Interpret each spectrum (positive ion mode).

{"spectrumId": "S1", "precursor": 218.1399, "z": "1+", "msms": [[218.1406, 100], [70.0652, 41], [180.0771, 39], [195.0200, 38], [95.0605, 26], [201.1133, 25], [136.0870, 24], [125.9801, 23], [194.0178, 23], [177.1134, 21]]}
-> Ion formula C11H16N5+; adduct and structure open. This ion alone may not settle the call. RT 4.5 min.
Fragment ions: m/z 218.1406 C11H16N5+ precursor; m/z 201.1133 C11H13N4+ (loss of NH3); m/z 136.0870 C7H10N3+ (loss of C4H6N2); m/z 95.0605 C5H7N2+; m/z 70.0652 C4H8N+

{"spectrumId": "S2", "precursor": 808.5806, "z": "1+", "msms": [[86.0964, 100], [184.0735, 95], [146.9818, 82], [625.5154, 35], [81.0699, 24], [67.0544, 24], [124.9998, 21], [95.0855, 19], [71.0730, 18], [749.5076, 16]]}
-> Ion formula probably C44H84NNaO8P+. Likely class: Glycerophospholipids. RT 4.3 min.
Fragment ions: m/z 749.5076 C41H75NaO8P+ (loss of C3H9N); m/z 146.9818 C2H5NaO4P+; m/z 95.0855 C7H11+; m/z 86.0964 C5H12N+; m/z 81.0699 C6H9+; m/z 67.0544 C5H7+

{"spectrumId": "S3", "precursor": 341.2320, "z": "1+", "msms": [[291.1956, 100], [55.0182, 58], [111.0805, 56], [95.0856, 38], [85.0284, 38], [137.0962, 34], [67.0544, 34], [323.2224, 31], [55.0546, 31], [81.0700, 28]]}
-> Ion formula C19H33O5+; adduct and structure open. RT 2.9 min.
Fragment ions: m/z 323.2224 C19H31O4+ (loss of H2O); m/z 291.1956 C18H27O3+ (loss of CH6O2); m/z 137.0962 C9H13O+; m/z 111.0805 C7H11O+; m/z 95.0856 C7H11+; m/z 85.0284 C4H5O2+; m/z 81.0700 C6H9+; m/z 67.0544 C5H7+; m/z 55.0546 C4H7+; m/z 55.0182 C3H3O+

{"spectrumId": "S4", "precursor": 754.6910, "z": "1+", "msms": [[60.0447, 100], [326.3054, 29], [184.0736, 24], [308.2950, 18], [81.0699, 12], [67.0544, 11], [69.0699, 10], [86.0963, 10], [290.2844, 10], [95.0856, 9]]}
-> The ion is best explained as C46H92NO6+. RT 4.4 min.
Fragment ions: m/z 326.3054 C20H40NO2+; m/z 308.2950 C20H38NO+; m/z 290.2844 C20H36N+; m/z 184.0736 C9H12O4+•; m/z 95.0856 C7H11+; m/z 81.0699 C6H9+; m/z 69.0699 C5H9+; m/z 67.0544 C5H7+

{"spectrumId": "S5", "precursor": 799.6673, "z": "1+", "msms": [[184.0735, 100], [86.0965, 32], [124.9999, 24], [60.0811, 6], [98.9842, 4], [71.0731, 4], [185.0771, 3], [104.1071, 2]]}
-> Lipid: SM 41:2;O2 (C46H91N2O6P, [M+H]+). RT 3.7 min.
Fragment ions: m/z 184.0735 C5H15NO4P+; m/z 124.9999 C2H6O4P+; m/z 98.9842 H4O4P+; m/z 86.0965 C5H12N+; m/z 60.0811 C3H10N+

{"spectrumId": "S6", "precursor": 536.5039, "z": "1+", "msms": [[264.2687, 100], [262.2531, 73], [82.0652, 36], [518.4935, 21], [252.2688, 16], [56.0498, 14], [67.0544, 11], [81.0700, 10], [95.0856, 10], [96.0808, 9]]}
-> ceramide; Cer 34:2;O2; C34H65NO3; [M+H]+. RT 3.9 min.
Fragment ions: m/z 518.4935 C34H64NO2+ (loss of H2O); m/z 264.2687 C18H34N+; m/z 262.2531 C18H32N+; m/z 252.2688 C17H34N+; m/z 96.0808 C6H10N+; m/z 95.0856 C7H11+; m/z 82.0652 C5H8N+; m/z 81.0700 C6H9+; m/z 67.0544 C5H7+; m/z 56.0498 C3H6N+

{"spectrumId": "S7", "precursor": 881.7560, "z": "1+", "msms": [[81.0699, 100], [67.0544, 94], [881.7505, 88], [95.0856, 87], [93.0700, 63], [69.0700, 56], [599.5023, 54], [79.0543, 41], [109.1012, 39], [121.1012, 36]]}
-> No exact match. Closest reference: TG 54:3 ([M+H]+ 885.7906), shifted by -4.0313 (-H4). So [M+H]+ of C57H100O6. The formula is firmer than the structure. RT 4.5 min.
Fragment ions: m/z 881.7505 C57H101O6+ precursor; m/z 121.1012 C9H13+; m/z 109.1012 C8H13+; m/z 95.0856 C7H11+; m/z 93.0700 C7H9+; m/z 81.0699 C6H9+; m/z 79.0543 C6H7+; m/z 69.0700 C5H9+; m/z 67.0544 C5H7+

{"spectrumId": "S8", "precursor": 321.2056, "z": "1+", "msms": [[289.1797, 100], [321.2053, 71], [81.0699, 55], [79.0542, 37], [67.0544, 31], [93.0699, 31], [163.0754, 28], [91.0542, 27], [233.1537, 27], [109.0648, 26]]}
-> Ion formula C19H29O4+; adduct and structure open. RT 2.9 min.
Fragment ions: m/z 321.2053 C19H29O4+ precursor; m/z 289.1797 C18H25O3+ (loss of CH4O); m/z 233.1537 C15H21O2+ (loss of C4H8O2); m/z 163.0754 C10H11O2+; m/z 109.0648 C7H9O+; m/z 93.0699 C7H9+; m/z 91.0542 C7H7+; m/z 81.0699 C6H9+; m/z 79.0542 C6H7+; m/z 67.0544 C5H7+

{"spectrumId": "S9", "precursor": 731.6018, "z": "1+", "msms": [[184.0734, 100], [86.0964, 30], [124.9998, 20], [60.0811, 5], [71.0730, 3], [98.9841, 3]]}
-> Ion formula C41H84N2O6P+; adduct and structure open. RT 4.4 min.
Fragment ions: m/z 184.0734 C5H15NO4P+; m/z 124.9998 C2H6O4P+; m/z 86.0964 C5H12N+; m/z 60.0811 C3H10N+

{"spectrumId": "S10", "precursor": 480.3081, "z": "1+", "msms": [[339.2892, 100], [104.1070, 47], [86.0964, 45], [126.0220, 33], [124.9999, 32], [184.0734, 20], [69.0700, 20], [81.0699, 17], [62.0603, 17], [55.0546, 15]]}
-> Ion formula C23H47NO7P+; adduct and structure open. RT 3.2 min.
Fragment ions: m/z 339.2892 C21H39O3+; m/z 184.0734 C5H15NO4P+; m/z 124.9999 C2H6O4P+; m/z 104.1070 C5H14NO+; m/z 86.0964 C5H12N+; m/z 81.0699 C6H9+; m/z 69.0700 C5H9+; m/z 62.0603 C2H8NO+; m/z 55.0546 C4H7+

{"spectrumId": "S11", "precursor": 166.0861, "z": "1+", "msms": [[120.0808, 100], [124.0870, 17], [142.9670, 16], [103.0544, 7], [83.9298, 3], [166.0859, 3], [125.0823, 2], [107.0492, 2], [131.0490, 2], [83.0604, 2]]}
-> Ion formula C9H12NO2+; adduct and structure open. Likely class: Carboxylic acids and derivatives. RT 3.4 min.
Fragment ions: m/z 166.0859 C9H12NO2+ precursor; m/z 120.0808 C8H10N+ (loss of CH2O2); m/z 103.0544 C8H7+ (loss of CH5NO2)

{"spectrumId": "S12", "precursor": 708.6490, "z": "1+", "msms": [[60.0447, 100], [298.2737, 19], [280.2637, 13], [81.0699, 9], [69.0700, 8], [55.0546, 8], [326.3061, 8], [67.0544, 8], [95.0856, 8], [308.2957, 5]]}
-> Ion formula probably C44H86NO5+. RT 4.1 min.
Fragment ions: m/z 326.3061 C20H40NO2+; m/z 308.2957 C20H38NO+; m/z 298.2737 C18H36NO2+; m/z 280.2637 C18H34NO+; m/z 95.0856 C7H11+; m/z 81.0699 C6H9+; m/z 69.0700 C5H9+; m/z 67.0544 C5H7+; m/z 60.0447 C2H6NO+; m/z 55.0546 C4H7+

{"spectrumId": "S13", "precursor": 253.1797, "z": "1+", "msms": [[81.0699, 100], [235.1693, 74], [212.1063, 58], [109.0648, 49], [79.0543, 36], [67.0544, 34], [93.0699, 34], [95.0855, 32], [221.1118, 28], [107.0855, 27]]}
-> Ion formula C15H25O3+; adduct and structure open. RT 2.8 min.
Fragment ions: m/z 235.1693 C15H23O2+ (loss of H2O); m/z 109.0648 C7H9O+; m/z 107.0855 C8H11+; m/z 95.0855 C7H11+; m/z 93.0699 C7H9+; m/z 81.0699 C6H9+; m/z 79.0543 C6H7+; m/z 67.0544 C5H7+

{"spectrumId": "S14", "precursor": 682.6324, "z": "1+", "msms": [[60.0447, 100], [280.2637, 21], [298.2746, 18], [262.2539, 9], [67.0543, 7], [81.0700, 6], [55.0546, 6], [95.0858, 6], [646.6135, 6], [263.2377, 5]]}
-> Ion formula C42H84NO5+; adduct and structure open. Likely class: Sphingolipids. RT 4.2 min.
Fragment ions: m/z 646.6135 C42H80NO3+ (loss of 2 H2O); m/z 298.2746 C18H36NO2+; m/z 280.2637 C18H34NO+; m/z 263.2377 C18H31O+; m/z 262.2539 C18H32N+; m/z 95.0858 C7H11+; m/z 81.0700 C6H9+; m/z 67.0543 C5H7+; m/z 60.0447 C2H6NO+; m/z 55.0546 C4H7+

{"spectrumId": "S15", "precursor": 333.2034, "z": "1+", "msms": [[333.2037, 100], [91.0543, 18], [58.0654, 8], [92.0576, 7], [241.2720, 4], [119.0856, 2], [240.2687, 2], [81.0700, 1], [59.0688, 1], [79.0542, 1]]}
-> Ion C18H30NaO4+, likely [M+Na]+ of C18H30O4; structure open. RT 2.9 min.
Fragment ions: m/z 333.2037 C18H30NaO4+ precursor; m/z 119.0856 C9H11+; m/z 91.0543 C7H7+; m/z 81.0700 C6H9+; m/z 79.0542 C6H7+

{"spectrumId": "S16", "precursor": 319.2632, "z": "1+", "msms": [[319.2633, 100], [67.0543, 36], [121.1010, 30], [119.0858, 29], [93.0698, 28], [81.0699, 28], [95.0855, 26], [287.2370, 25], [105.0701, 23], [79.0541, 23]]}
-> Ion formula C21H35O2+; adduct and structure open. RT 7.3 min.
Fragment ions: m/z 319.2633 C21H35O2+ precursor; m/z 287.2370 C20H31O+ (loss of CH4O); m/z 121.1010 C9H13+; m/z 119.0858 C9H11+; m/z 105.0701 C8H9+; m/z 95.0855 C7H11+; m/z 93.0698 C7H9+; m/z 81.0699 C6H9+; m/z 79.0541 C6H7+; m/z 67.0543 C5H7+

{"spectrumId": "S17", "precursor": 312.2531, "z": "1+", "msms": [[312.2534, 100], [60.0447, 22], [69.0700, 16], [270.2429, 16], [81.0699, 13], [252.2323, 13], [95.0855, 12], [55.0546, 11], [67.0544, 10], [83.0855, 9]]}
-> Ion formula C18H34NO3+; adduct and structure open. RT 3.0 min.
Fragment ions: m/z 312.2534 C18H34NO3+ precursor; m/z 270.2429 C16H32NO2+ (loss of C2H2O); m/z 252.2323 C16H30NO+ (loss of C2H4O2); m/z 95.0855 C7H11+; m/z 83.0855 C6H11+; m/z 81.0699 C6H9+; m/z 69.0700 C5H9+; m/z 67.0544 C5H7+; m/z 60.0447 C2H6NO+; m/z 55.0546 C4H7+

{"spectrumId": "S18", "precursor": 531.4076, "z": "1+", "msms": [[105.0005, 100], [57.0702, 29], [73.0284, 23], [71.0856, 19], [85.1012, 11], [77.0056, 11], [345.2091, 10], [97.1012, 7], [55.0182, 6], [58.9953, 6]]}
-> Level 3: C30H58O5S | [M+H]+ | CCCCCCCCCCCCOC(=O)CCSCCC(=O)OCCCCCCC(O)CCCCC or isomer Branching and double-bond position are not determined by this spectrum. RT 3.8 min.
Fragment ions: m/z 345.2091 C18H33O4S+; m/z 105.0005 C3H5O2S+; m/z 97.1012 C7H13+; m/z 85.1012 C6H13+; m/z 77.0056 C2H5OS+; m/z 73.0284 C3H5O2+; m/z 71.0856 C5H11+

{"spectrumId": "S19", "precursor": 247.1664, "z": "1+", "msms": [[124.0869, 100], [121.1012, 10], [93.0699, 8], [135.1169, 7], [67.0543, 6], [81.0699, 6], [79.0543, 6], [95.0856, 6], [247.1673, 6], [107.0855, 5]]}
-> Ion formula C12H19N6+; adduct and structure open. RT 3.3 min.
Fragment ions: m/z 247.1673 C12H19N6+ precursor; m/z 124.0869 C6H10N3+; m/z 107.0855 C8H11+; m/z 95.0856 C7H11+; m/z 93.0699 C7H9+; m/z 81.0699 C6H9+; m/z 79.0543 C6H7+; m/z 67.0543 C5H7+

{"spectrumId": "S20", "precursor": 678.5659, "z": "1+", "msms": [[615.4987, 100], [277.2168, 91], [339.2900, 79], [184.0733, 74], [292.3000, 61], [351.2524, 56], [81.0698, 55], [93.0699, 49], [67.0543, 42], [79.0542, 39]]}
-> Precursor ion composition C41H76NO6+; no structure assigned. RT 3.9 min.
Fragment ions: m/z 615.4987 C39H67O5+ (loss of C2H9NO); m/z 351.2524 C21H35O4+; m/z 339.2900 C21H39O3+; m/z 292.3000 C20H38N+; m/z 277.2168 C18H29O2+; m/z 184.0733 C9H12O4+•; m/z 93.0699 C7H9+; m/z 81.0698 C6H9+; m/z 79.0542 C6H7+; m/z 67.0543 C5H7+

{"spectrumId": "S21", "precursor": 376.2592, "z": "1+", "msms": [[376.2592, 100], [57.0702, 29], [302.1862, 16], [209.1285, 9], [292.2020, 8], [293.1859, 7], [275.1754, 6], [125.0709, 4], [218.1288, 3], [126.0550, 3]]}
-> Ion formula C21H34N3O3+; adduct and structure open. RT 2.8 min.
Fragment ions: m/z 376.2592 C21H34N3O3+ precursor; m/z 302.1862 C17H24N3O2+ (loss of C4H10O); m/z 293.1859 C16H25N2O3+ (loss of C5H9N); m/z 292.2020 C16H26N3O2+ (loss of C5H8O); m/z 275.1754 C16H23N2O2+; m/z 218.1288 C12H16N3O+; m/z 209.1285 C11H17N2O2+; m/z 126.0550 C6H8NO2+; m/z 125.0709 C6H9N2O+; m/z 57.0702 C4H9+

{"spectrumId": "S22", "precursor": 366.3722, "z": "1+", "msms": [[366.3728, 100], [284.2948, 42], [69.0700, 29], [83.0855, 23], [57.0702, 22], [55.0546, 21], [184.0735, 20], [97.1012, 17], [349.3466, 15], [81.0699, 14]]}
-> Ion C24H48NO+; neutral C24H47NO, RDBE 2; structure open. RT 3.7 min.
Fragment ions: m/z 366.3728 C24H48NO+ precursor; m/z 349.3466 C24H45O+ (loss of NH3); m/z 284.2948 C18H38NO+ (loss of C6H10); m/z 97.1012 C7H13+; m/z 83.0855 C6H11+; m/z 81.0699 C6H9+; m/z 69.0700 C5H9+; m/z 57.0702 C4H9+; m/z 55.0546 C4H7+

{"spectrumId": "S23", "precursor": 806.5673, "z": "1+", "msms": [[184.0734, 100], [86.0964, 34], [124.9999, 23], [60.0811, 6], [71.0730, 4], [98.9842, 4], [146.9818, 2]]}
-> [M+H]+ of PC 38:6, C46H80NO8P. RT 5.5 min.
Fragment ions: m/z 184.0734 C5H15NO4P+; m/z 124.9999 C2H6O4P+; m/z 98.9842 H4O4P+; m/z 86.0964 C5H12N+; m/z 60.0811 C3H10N+

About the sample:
Organism or sample type: Mus musculus
Acquired on: Q Exactive
Preparation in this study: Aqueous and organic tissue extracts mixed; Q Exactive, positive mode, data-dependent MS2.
Material: oesophagus tissue
Extract: aqueous and organic extracts mixed
Method: Q Exactive, positive mode, ddMS2
Dataset: Mice GIMap Oesophagus Positive
